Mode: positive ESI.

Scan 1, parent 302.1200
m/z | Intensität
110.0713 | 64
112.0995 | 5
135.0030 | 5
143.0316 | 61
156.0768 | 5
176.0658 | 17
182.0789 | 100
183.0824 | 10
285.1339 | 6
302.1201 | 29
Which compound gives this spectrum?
C11H21NNaO7+; most likely C11H21NO7 as [M+Na]+. No structure assigned. Eluted at 21 s.
Fragment ions: m/z 143.0316 C4H8NaO4+; m/z 182.0789 C7H13NNaO3+; m/z 302.1201 C11H21NNaO7+ (precursor)
Structure candidates for C11H21NO7 [M+Na]+, most likely first: CC(C)C(NC(C=O)C(O)C(O)C(O)CO)C(=O)O (0.30); none of these (0.70)

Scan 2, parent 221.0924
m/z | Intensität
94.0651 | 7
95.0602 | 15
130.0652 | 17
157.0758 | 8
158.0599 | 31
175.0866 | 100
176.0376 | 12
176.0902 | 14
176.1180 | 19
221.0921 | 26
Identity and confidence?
C11H13N2O3+; most likely C11H12N2O3 as [M+H]+. No structure assigned. Eluted at 29 s.
Fragment ions: m/z 94.0651 C6H8N+; m/z 95.0602 C5H7N2+; m/z 130.0652 C9H8N+ (C2H5NO3 lost); m/z 157.0758 C10H9N2+ (CH2O2 + H2O lost); m/z 158.0599 C10H8NO+ (CH5NO2 lost); m/z 175.0866 C10H11N2O+ (CH2O2 lost); m/z 221.0921 C11H13N2O3+ (precursor)
Structure candidates for C11H12N2O3 [M+H]+, most likely first: Oxindolylalanine, NC(CC1C(=O)Nc2ccccc21)C(=O)O (0.33); O=C(O)C1CC2c3ccccc3NOC2N1 (0.03); none of these (0.64)

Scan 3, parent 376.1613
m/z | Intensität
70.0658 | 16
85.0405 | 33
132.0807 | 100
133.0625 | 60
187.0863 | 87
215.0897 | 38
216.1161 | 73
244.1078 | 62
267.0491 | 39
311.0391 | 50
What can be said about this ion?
C17H22N5O5+; most likely C17H21N5O5 as [M+H]+. No structure assigned. Eluted at 38 s.
Fragment ions: m/z 70.0658 C4H8N+; m/z 85.0405 C3H5N2O+; m/z 132.0807 C9H10N+; m/z 133.0625 C7H7N3+•; m/z 187.0863 C11H11N2O+; m/z 215.0897 C8H13N3O4+•; m/z 244.1078 C13H14N3O2+
Structure candidates for C17H21N5O5 [M+H]+, most likely first: NCC(=O)NC(Cc1c[nH]c2ccccc12)C(=O)NC(CC(N)=O)C(=O)O (0.50); NCC(=O)NC(Cc1c[nH]c2ccccc12)C(=O)NCC(=O)NCC(=O)O (0.19); none of these (0.31)

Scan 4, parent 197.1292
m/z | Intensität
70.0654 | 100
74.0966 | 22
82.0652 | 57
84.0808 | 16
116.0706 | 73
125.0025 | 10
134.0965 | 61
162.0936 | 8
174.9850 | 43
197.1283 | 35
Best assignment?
Composition C10H17N2O2+; not identified further. Likely class: Carboxylic acids and derivatives. May be an in-source fragment. Eluted at 45 s.
Fragment ions: m/z 70.0654 C4H8N+; m/z 74.0966 C4H12N+; m/z 82.0652 C5H8N+; m/z 84.0808 C5H10N+; m/z 116.0706 C5H10NO2+ (C5H7N lost); m/z 134.0965 C9H12N+ (CH5NO2 lost); m/z 197.1283 C10H17N2O2+ (precursor)

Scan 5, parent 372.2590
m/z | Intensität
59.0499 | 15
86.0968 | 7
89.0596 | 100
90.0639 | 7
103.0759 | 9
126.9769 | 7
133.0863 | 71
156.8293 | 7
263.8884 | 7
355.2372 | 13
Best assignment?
C16H38NO8+; most likely C16H34O8 as [M+NH4]+. No structure assigned. Likely class: Organooxygen compounds. Eluted at 138 s.
Fragment ions: m/z 59.0499 C3H7O+; m/z 89.0596 C4H9O2+; m/z 103.0759 C5H11O2+; m/z 133.0863 C6H13O3+
Structure candidates for C16H34O8 [M+NH4]+, most likely first: COCCOCCOCCOCCOCCOCCOCCOC (0.08); CC(O)COC(C)COCCOCCOCCOCCOCCO (in silico) (0.06); OCCCOCCOCCOCCOCCOCCOCCCO (0.04); none of these (0.82)

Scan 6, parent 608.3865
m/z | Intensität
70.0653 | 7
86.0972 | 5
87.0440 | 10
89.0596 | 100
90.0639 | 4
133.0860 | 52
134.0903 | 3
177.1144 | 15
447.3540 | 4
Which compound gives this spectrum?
Composition C26H58NO14+; not identified further. Likely class: Organooxygen compounds. Eluted at 150 s.
Fragment ions: m/z 87.0440 C4H7O2+; m/z 89.0596 C4H9O2+; m/z 133.0860 C6H13O3+; m/z 177.1144 C11H15NO+•

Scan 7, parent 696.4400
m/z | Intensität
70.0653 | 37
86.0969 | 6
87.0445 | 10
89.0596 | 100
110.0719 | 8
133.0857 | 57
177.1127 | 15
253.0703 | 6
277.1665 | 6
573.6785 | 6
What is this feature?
Composition C30H66NO16+; not identified further. Likely class: Organooxygen compounds. Eluted at 159 s.
Fragment ions: m/z 87.0445 C4H7O2+; m/z 89.0596 C4H9O2+; m/z 133.0857 C6H13O3+; m/z 177.1127 C8H17O4+; m/z 253.0703 C12H13O6+

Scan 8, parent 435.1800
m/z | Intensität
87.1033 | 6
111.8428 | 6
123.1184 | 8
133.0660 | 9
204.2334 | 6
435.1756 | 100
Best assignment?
No annotation. Eluted at 208 s.

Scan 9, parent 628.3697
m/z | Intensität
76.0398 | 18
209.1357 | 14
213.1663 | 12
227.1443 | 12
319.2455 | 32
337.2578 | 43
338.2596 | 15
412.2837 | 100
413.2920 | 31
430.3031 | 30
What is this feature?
C32H54NO11+; most likely C32H53NO11 as [M+H]+. No structure assigned. Likely class: Steroids and steroid derivatives. Eluted at 212 s.
Fragment ions: m/z 76.0398 C2H6NO2+; m/z 227.1443 C16H19O+; m/z 337.2578 C17H37O6+; m/z 412.2837 C23H40O6+•
Structure candidates for C32H53NO11 [M+H]+, most likely first: CC(CCC(=O)NCC(=O)O)C1CCC2C3C(O)CC4CC(OC5OC(CO)C(O)C(O)C5O)CCC4(C)C3CC(O)C12C (in silico) (0.18); none of these (0.82)

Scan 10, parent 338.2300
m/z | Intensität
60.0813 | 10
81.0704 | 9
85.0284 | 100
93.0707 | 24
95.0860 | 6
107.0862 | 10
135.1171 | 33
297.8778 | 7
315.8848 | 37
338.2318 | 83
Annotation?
Composition C19H32NO4+; not identified further. Eluted at 213 s.
Fragment ions: m/z 60.0813 C3H10N+; m/z 81.0704 C6H9+; m/z 85.0284 C4H5O2+; m/z 93.0707 C7H9+; m/z 95.0860 C7H11+; m/z 107.0862 C8H11+; m/z 135.1171 C10H15+; m/z 338.2318 C19H32NO4+ (precursor)

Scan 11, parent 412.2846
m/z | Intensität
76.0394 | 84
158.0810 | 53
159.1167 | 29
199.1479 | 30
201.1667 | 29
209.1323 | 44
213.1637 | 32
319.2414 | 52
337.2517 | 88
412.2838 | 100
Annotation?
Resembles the [M+H-2H2O]+ spectrum of glycodeoxycholic acid (CC(CCC(=O)NCC(=O)O)C1CCC2C3CCC4CC(O)CCC4(C)C3CC(O)C12C, m/z 414.3003); the precursor differs by -H2. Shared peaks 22, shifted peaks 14. That gives C26H38NO3+. The link is tentative. Eluted at 230 s.
Fragment ions: m/z 76.0394 C2H6NO2+; m/z 158.0810 C7H12NO3+; m/z 159.1167 C12H15+; m/z 199.1479 C15H19+; m/z 209.1323 C16H17+; m/z 213.1637 C16H21+; m/z 319.2414 C24H31+ (C2H7NO3 lost); m/z 337.2517 C24H33O+ (C2H5NO2 lost); m/z 412.2838 C26H38NO3+ (precursor)

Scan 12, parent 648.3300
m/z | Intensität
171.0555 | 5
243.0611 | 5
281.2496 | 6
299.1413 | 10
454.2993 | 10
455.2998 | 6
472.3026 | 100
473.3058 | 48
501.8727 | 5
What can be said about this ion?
C32H51NNaO11+; most likely C32H51NO11 as [M+Na]+. No structure assigned. Likely class: Steroids and steroid derivatives. Eluted at 233 s.
Fragment ions: m/z 243.0611 C12H12NaO4+; m/z 454.2993 C21H44NO9+; m/z 472.3026 C26H43NNaO5+
Structure candidates for C32H51NO11 [M+Na]+, most likely first: Glycochenodeoxycholic acid 3-glucuronide, CC(CCC(=O)NCC(=O)O)C1CCC2C3C(O)CC4CC(OC5OC(C(=O)O)C(O)C(O)C5O)CCC4(C)C3CCC12C (0.14); CC(CCC(=O)NCC(=O)O)C1CCC2C3CCC4CC(OC5OC(C(=O)O)C(O)C(O)C5O)CCC4(C)C3CC(O)C12C (in silico) (0.10); none of these (0.76)

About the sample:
Source: Homo sapiens
Instrument: Q Exactive
Preparation in this study: C18 reversed-phase UHPLC on a Thermo Q Exactive, positive polarity LC-MS/MS acquisition.
Study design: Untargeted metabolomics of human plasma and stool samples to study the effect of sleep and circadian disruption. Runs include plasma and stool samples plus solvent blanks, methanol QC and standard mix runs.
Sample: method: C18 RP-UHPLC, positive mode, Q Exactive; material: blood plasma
Data set: ONR HumanStudy
